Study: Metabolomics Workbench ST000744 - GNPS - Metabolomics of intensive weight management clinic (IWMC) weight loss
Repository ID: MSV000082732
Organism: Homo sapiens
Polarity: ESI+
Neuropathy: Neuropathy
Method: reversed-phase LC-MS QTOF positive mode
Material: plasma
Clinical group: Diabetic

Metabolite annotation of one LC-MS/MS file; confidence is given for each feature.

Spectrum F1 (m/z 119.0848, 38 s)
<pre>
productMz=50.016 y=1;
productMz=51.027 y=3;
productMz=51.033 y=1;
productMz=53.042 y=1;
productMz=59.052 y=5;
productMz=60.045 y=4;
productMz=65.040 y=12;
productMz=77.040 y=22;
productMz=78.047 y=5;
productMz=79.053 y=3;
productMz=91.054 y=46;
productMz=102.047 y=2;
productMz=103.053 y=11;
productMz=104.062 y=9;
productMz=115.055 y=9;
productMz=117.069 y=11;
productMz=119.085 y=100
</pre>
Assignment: Composition C9H11+; not identified further. Class: Benzene and substituted derivatives. (p = 1.00).
Assigned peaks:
119.085: C9H11+ precursor
104.062: C8H8+•
103.053: C8H7+ loss of CH4
91.054: C7H7+ loss of C2H4
79.053: C6H7+ loss of C3H4
78.047: C6H6+•
77.040: C6H5+ loss of C3H6

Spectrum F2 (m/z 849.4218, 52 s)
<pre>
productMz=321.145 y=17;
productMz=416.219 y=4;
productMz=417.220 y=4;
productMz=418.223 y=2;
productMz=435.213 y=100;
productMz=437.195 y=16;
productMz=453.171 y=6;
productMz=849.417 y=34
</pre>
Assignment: Unknown.

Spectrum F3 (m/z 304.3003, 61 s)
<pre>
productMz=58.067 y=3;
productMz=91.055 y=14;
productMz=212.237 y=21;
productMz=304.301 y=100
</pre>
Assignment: [M]+ of C21H38N: Benzododecinium, CCCCCCCCCCCC[N+](C)(C)Cc1ccccc1, or an isomer much like it. Class: Benzene and substituted derivatives. (p = 0.95).
Assigned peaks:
304.301: C21H38N+ precursor
212.237: C14H30N+ loss of C7H8
91.055: C7H7+
Chance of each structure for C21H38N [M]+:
Benzododecinium, CCCCCCCCCCCC[N+](C)(C)Cc1ccccc1 (95%)
other (5%)

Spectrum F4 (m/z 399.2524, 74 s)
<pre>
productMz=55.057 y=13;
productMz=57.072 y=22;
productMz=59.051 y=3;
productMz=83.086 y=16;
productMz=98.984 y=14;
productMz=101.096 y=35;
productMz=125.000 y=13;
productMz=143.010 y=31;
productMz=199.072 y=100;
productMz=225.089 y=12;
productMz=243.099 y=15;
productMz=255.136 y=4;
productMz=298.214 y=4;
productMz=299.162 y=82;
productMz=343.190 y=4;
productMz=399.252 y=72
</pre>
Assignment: Level 2: Tri(butoxyethyl)phosphate | C18H39O7P | [M+H]+ | CCCCOCCOP(=O)(OCCOCCCC)OCCOCCCC. Belongs to Organic phosphoric acids and derivatives.
Assigned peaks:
399.252: C18H40O7P+ precursor
299.162: C12H28O6P+
243.099: C8H20O6P+
225.089: C8H18O5P+
199.072: C6H16O5P+
143.010: C2H8O5P+
125.000: C2H6O4P+
101.096: C6H13O+
98.984: H4O4P+
83.086: C6H11+

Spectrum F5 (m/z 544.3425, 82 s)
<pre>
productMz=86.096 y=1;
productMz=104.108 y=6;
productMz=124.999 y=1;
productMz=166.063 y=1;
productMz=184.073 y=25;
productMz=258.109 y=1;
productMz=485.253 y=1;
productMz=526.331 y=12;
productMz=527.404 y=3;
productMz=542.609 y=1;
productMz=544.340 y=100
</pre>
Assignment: Lipid: LPC 20:4 (C28H50NO7P, [M+H]+).
Assigned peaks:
544.340: C28H51NO7P+ precursor
526.331: C28H49NO6P+ loss of H2O
184.073: C5H15NO4P+
124.999: C2H6O4P+
104.108: C5H14NO+

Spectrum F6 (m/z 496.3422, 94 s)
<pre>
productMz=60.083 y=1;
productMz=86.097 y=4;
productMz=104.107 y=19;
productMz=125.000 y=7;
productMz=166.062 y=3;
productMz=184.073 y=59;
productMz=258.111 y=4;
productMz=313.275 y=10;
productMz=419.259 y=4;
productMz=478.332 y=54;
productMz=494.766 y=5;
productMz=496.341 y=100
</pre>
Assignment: Level 3: LPC 16:0 | C24H50NO7P | [M+H]+.
Assigned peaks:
496.341: C24H51NO7P+ precursor
478.332: C24H49NO6P+ loss of H2O
313.275: C19H37O3+
184.073: C5H15NO4P+
166.062: C5H13NO3P+
125.000: C2H6O4P+
104.107: C5H14NO+
86.097: C5H12N+

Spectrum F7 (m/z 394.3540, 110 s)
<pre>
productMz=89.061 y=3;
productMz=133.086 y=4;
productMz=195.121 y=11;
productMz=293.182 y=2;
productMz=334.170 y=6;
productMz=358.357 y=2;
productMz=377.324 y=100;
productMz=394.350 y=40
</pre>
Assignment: C21H48NO5+; most likely C21H44O5 as [M+NH4]+. No structure assigned. Class: Organooxygen compounds. (p = 0.90).
Assigned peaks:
394.350: C21H48NO5+ precursor
377.324: C21H45O5+ loss of NH3
195.121: C8H19O5+
Chance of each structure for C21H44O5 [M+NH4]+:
2-[2-[2-(2-tridecoxyethoxy)ethoxy]ethoxy]ethanol, CCCCCCCCCCCCCOCCOCCOCCOCCO (25%)
2-[2-[2-[2-(11-methyldodecoxy)ethoxy]ethoxy]ethoxy]ethanol, CC(C)CCCCCCCCCCOCCOCCOCCOCCO (3%)
other (72%)

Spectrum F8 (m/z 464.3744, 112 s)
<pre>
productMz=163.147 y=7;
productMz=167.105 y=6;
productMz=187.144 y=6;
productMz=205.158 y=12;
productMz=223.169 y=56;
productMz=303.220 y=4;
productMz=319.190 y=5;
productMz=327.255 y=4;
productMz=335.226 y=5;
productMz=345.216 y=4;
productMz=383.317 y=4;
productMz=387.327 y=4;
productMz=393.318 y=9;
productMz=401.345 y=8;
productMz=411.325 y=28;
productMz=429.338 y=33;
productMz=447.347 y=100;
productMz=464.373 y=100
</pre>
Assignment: Tentative composition C28H50NO4+. (p = 0.81).
Assigned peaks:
464.373: C28H50NO4+ precursor
447.347: C28H47O4+ loss of NH3
429.338: C28H45O3+ loss of H2O + NH3
411.325: C28H43O2+ loss of 2 H2O + NH3
387.327: C26H43O2+ loss of C2H7NO2
327.255: C19H35O4+
223.169: C14H23O2+
205.158: C14H21O+
167.105: C10H15O2+
163.147: C12H19+

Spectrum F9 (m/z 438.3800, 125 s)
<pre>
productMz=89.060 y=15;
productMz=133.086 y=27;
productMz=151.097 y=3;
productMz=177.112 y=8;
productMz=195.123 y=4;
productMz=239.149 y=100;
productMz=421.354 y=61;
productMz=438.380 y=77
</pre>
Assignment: C23H52NO6+; most likely C23H48O6 as [M+NH4]+. No structure assigned. Class: Organooxygen compounds. (p = 0.98).
Assigned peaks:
438.380: C23H52NO6+ precursor
421.354: C23H49O6+ loss of NH3
239.149: C10H23O6+
195.123: C8H19O5+
Chance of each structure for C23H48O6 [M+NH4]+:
2-[2-[2-[2-(2-tridecoxyethoxy)ethoxy]ethoxy]ethoxy]ethanol, CCCCCCCCCCCCCOCCOCCOCCOCCOCCO (20%)
CCCCCCCCCCCC(C)OCCOCCOCCOCCOCCO (in silico) (8%)
CC(C)CC(C)CCCC(C)CCOCCOCCOCCOCCOCCO (3%)
other (69%)

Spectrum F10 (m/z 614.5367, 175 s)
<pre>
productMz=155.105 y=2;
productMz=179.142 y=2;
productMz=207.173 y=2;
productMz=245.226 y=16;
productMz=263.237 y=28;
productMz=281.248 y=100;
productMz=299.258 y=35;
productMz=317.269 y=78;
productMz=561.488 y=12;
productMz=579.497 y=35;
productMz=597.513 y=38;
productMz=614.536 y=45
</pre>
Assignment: C36H72NO6+; most likely C36H68O6 as [M+NH4]+. No structure assigned. (p = 0.91).
Assigned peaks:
614.536: C36H72NO6+ precursor
579.497: C36H67O5+ loss of H2O + NH3
561.488: C36H65O4+ loss of 2 H2O + NH3
317.269: C18H37O4+
299.258: C18H35O3+
281.248: C18H33O2+
263.237: C18H31O+
245.226: C18H29+

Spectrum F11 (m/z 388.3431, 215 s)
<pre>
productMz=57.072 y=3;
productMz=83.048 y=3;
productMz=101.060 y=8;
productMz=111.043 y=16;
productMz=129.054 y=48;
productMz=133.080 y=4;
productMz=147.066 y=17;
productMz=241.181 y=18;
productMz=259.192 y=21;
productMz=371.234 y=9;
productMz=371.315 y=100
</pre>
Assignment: Composition C22H46NO4+; not identified further. Class: Fatty Acyls. (p = 1.00).
Assigned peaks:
371.315: C22H43O4+ loss of NH3
147.066: C6H11O4+
129.054: C6H9O3+
111.043: C6H7O2+
101.060: C5H9O2+

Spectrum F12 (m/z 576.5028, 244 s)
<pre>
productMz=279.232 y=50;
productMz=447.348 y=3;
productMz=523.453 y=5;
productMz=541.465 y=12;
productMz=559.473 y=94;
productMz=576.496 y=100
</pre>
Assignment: C36H66NO4+; most likely C36H62O4 as [M+NH4]+. No structure assigned. Class: Fatty Acyls. (p = 0.98).
Assigned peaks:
576.496: C36H66NO4+ precursor
559.473: C36H63O4+ loss of NH3
523.453: C36H59O2+ loss of 2 H2O + NH3
279.232: C18H31O2+

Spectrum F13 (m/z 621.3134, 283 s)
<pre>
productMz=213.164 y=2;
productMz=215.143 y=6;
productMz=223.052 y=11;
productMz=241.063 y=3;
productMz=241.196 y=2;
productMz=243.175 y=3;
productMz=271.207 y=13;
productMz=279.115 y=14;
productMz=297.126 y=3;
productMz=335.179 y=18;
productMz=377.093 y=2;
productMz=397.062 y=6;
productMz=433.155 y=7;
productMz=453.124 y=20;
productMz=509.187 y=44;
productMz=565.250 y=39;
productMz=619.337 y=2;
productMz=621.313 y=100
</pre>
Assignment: C33H51O7P2+; most likely C33H50O7P2 as [M+H]+. No structure assigned. Class: Benzene and substituted derivatives. (p = 0.95).
Assigned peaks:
621.313: C33H51O7P2+ precursor
565.250: C29H43O7P2+ loss of C4H8
509.187: C25H35O7P2+
453.124: C21H27O7P2+
433.155: C19H31O7P2+
397.062: C17H19O7P2+
377.093: C15H23O7P2+
271.207: C19H27O+
243.175: C17H23O+
241.196: C18H25+
223.052: C11H12O3P+
215.143: C15H19O+
213.164: C16H21+
Chance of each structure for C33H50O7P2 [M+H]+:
CC(C)(C)c1ccc(OP2OCC3(CO2)COP(=O)(Oc2ccc(C(C)(C)C)cc2C(C)(C)C)OC3)c(C(C)(C)C)c1 (30%)
CC(C)(C)c1ccc(OP2(=O)OCC3(CO2)COP(=O)(c2ccc(C(C)(C)C)cc2C(C)(C)C)OC3)c(C(C)(C)C)c1 (in silico) (4%)
other (66%)

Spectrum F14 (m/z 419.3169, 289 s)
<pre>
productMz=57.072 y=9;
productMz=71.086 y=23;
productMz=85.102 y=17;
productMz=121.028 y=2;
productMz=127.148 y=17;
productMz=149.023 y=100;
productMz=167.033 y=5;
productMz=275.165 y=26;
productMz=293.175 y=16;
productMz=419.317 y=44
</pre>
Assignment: Composition C26H43O4+; not identified further. Class: Benzene and substituted derivatives. (p = 0.99).
Assigned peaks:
419.317: C26H43O4+ precursor
293.175: C17H25O4+
275.165: C17H23O3+
167.033: C8H7O4+
149.023: C8H5O3+
127.148: C9H19+
85.102: C6H13+
71.086: C5H11+

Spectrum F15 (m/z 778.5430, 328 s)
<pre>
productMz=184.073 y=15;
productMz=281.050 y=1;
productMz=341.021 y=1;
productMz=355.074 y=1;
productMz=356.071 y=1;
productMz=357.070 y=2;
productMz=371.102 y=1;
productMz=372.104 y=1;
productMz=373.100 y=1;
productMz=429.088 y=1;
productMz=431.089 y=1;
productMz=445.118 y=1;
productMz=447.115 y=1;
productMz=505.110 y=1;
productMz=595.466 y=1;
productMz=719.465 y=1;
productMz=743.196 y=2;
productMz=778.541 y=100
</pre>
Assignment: C44H77NO8P+; most likely C44H76NO8P as [M+H]+. No structure assigned. Class: Glycerophospholipids. (p = 0.94).
Assigned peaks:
778.541: C44H77NO8P+ precursor
719.465: C41H68O8P+ loss of C3H9N
371.102: C20H20O5P+
184.073: C5H15NO4P+

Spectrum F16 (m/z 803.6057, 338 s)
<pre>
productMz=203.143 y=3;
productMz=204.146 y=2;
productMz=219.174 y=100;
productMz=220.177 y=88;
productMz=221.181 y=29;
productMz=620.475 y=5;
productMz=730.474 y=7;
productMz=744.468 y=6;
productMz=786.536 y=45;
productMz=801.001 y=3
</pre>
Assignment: Not annotated.

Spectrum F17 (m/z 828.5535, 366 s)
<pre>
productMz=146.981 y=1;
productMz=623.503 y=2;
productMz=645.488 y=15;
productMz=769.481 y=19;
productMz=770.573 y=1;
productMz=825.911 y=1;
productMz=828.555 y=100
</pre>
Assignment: C46H80NNaO8P+; most likely C46H80NO8P as [M+Na]+. No structure assigned. Class: Glycerophospholipids. (p = 0.92).
Assigned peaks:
828.555: C46H80NNaO8P+ precursor
769.481: C43H71NaO8P+ loss of C3H9N

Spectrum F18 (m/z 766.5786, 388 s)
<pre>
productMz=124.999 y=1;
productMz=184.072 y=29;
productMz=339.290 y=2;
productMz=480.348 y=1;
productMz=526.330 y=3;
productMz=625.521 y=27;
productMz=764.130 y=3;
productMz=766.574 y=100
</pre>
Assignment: ether phosphatidylcholine; PC O-36:5; C44H80NO7P; [M+H]+. Sum composition; the individual chains are not resolved.
Assigned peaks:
766.574: C44H81NO7P+ precursor
625.521: C41H69O4+
526.330: C28H49NO6P+
480.348: C24H51NO6P+
339.290: C21H39O3+
184.072: C5H15NO4P+
124.999: C2H6O4P+

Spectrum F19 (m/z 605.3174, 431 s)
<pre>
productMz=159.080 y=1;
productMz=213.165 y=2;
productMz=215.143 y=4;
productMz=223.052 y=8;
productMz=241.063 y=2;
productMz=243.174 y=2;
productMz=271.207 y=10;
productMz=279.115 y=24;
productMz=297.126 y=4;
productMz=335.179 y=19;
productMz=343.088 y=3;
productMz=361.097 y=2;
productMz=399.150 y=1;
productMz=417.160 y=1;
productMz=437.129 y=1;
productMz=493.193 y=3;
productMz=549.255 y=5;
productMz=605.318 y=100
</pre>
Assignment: Formula C33H50O6P2, ion [M+H]+. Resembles Bis (2,4-di-tert-butylphenyl) pentaerythritol diphosphite (CC(C)(C)c1ccc(OP2OCC3(CO2)COP(Oc2ccc(C(C)(C)C)cc2C(C)(C)C)OC3)c(C(C)(C)C)c1) but not peak for peak; possibly an isomer.
Assigned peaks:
605.318: C33H51O6P2+ precursor
335.179: C19H28O3P+
271.207: C19H27O+
243.174: C17H23O+
215.143: C15H19O+
213.165: C16H21+
159.080: C11H11O+

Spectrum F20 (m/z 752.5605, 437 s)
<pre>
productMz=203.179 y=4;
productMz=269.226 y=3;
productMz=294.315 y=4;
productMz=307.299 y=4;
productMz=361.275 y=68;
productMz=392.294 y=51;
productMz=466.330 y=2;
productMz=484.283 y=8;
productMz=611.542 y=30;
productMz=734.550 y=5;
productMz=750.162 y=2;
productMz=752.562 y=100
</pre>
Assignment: [M+H]+ of PE O-38:5, C43H78NO7P. (p = 0.99).
Assigned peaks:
752.562: C43H79NO7P+ precursor
734.550: C43H77NO6P+ loss of H2O
611.542: C41H71O3+
484.283: C25H43NO6P+
361.275: C23H37O3+
307.299: C21H39O+
294.315: C20H40N+
269.226: C20H29+
203.179: C15H23+

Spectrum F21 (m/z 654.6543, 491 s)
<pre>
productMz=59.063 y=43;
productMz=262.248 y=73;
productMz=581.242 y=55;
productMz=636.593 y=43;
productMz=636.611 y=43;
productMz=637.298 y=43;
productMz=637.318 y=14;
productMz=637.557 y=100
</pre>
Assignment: Unknown.

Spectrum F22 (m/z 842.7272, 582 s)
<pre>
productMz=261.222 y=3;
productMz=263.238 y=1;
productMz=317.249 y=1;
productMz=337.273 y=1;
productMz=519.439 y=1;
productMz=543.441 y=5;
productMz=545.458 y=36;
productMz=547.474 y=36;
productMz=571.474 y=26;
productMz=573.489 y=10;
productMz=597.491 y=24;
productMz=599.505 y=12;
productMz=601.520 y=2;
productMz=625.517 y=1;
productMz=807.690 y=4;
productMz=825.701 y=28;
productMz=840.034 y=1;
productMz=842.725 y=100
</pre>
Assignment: Lipid: TG 50:5 (C53H92O6, [M+NH4]+).
Assigned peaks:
842.725: C53H96NO6+ precursor
825.701: C53H93O6+ loss of NH3
807.690: C53H91O5+ loss of H2O + NH3
601.520: C39H69O4+
599.505: C39H67O4+
597.491: C39H65O4+
573.489: C37H65O4+
571.474: C37H63O4+
547.474: C35H63O4+
545.458: C35H61O4+
543.441: C35H59O4+
261.222: C18H29O+

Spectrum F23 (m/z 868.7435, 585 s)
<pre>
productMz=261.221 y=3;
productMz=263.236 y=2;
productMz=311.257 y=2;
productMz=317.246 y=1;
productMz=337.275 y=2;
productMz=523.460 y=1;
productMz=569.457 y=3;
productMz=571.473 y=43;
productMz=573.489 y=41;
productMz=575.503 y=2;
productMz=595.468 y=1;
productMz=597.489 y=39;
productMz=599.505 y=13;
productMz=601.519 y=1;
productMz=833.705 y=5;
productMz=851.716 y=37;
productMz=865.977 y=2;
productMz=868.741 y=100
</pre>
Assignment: Lipid: TG 52:6 (C55H94O6, [M+NH4]+).
Assigned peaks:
868.741: C55H98NO6+ precursor
851.716: C55H95O6+ loss of NH3
833.705: C55H93O5+ loss of H2O + NH3
599.505: C39H67O4+
597.489: C39H65O4+
575.503: C37H67O4+
573.489: C37H65O4+
571.473: C37H63O4+
569.457: C37H61O4+
337.275: C21H37O3+
261.221: C18H29O+

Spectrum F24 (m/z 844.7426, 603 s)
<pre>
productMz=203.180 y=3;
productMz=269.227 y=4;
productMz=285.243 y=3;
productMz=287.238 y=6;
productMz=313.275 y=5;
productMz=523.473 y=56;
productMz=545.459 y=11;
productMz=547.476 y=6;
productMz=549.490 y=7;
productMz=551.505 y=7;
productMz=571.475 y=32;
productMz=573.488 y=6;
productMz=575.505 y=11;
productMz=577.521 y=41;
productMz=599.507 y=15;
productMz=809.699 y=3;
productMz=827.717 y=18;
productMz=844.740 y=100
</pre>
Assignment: Lipid: TG 50:4 (C53H94O6, [M+NH4]+).
Assigned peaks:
844.740: C53H98NO6+ precursor
827.717: C53H95O6+ loss of NH3
809.699: C53H93O5+ loss of H2O + NH3
599.507: C39H67O4+
577.521: C37H69O4+
575.505: C37H67O4+
573.488: C37H65O4+
571.475: C37H63O4+
549.490: C35H65O4+
545.459: C35H61O4+
523.473: C33H63O4+
313.275: C19H37O3+
287.238: C20H31O+
285.243: C17H33O3+
269.227: C20H29+
203.180: C15H23+

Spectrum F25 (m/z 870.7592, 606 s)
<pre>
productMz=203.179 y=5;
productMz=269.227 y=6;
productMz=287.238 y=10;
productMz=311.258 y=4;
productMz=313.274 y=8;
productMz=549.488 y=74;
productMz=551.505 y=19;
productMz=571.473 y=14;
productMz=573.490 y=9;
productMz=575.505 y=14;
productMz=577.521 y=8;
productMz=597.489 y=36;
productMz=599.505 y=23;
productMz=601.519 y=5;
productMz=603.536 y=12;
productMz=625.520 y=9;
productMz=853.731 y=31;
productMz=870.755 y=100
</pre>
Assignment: Lipid: TG 52:5 (C55H96O6, [M+NH4]+).
Assigned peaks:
870.755: C55H100NO6+ precursor
853.731: C55H97O6+ loss of NH3
625.520: C41H69O4+
603.536: C39H71O4+
601.519: C39H69O4+
599.505: C39H67O4+
597.489: C39H65O4+
575.505: C37H67O4+
573.490: C37H65O4+
571.473: C37H63O4+
551.505: C35H67O4+
549.488: C35H65O4+
313.274: C19H37O3+
311.258: C19H35O3+
287.238: C20H31O+
269.227: C20H29+
203.179: C15H23+

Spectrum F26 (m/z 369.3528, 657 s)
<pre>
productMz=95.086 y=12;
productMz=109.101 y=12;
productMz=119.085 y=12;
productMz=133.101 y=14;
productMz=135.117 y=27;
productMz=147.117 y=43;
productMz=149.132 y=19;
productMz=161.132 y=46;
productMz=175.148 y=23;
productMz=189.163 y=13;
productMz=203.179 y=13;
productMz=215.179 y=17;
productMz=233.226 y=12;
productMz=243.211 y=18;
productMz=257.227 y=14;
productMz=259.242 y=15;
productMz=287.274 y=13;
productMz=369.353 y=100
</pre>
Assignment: Composition C27H45+; not identified further. Class: Steroids and steroid derivatives. (p = 1.00).
Assigned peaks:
369.353: C27H45+ precursor
287.274: C21H35+ loss of C6H10
259.242: C19H31+
257.227: C19H29+
243.211: C18H27+
233.226: C17H29+
215.179: C16H23+
203.179: C15H23+
189.163: C14H21+
175.148: C13H19+
161.132: C12H17+
149.132: C11H17+
147.117: C11H15+
135.117: C10H15+
133.101: C10H13+
119.085: C9H11+
109.101: C8H13+
95.086: C7H11+
